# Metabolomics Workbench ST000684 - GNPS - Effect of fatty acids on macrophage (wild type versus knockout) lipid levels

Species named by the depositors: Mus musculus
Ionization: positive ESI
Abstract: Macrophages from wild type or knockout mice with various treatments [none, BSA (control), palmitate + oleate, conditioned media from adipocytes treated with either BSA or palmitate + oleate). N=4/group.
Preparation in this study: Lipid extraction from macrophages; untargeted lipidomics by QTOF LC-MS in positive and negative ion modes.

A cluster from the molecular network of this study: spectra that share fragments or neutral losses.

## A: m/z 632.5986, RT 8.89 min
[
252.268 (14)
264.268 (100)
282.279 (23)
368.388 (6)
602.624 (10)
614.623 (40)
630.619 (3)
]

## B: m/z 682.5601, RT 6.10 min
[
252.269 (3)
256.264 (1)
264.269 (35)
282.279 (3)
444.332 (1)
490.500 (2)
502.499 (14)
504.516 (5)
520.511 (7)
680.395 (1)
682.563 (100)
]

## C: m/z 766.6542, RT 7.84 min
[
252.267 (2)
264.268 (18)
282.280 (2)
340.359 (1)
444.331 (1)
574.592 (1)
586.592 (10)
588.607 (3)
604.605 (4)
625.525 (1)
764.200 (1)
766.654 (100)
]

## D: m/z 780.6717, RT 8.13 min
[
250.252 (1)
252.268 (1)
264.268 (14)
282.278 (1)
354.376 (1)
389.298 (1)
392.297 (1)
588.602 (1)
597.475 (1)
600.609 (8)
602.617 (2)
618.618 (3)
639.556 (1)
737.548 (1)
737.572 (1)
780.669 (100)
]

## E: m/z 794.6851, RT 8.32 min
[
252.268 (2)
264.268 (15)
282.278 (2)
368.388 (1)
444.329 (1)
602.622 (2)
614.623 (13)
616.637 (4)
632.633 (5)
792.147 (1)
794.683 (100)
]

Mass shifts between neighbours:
C to E: +28.031, +C2H4
B to E: +112.125, +C8H16
D to E: +14.013, +CH2
A to E: +162.087, +C7H14O4

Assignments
E: Fragment formulas: 614.623 C42H80NO+, 264.268 C18H34N+. Ion C48H92NO7+, likely [M+H-H2O]+ of C48H93NO8; structure open. Class: Sphingolipids. Confidence 0.99.
C: Ion formula C46H88NO7+; adduct and structure open.
B: Ion formula C40H76NO7+; adduct and structure open. Class: Sphingolipids.
D: Fragment formulas: 639.556 C39H75O6+, 618.618 C41H80NO2+, 600.609 C41H78NO+, 282.278 C18H36NO+, 264.268 C18H34N+, 250.252 C17H32N+. Ion formula C47H90NO7+; adduct and structure open. Confidence 0.98.
A: [M+H]+ of Cer 18:1;O2/23:2, C41H77NO3 (rule-based lipid annotation).
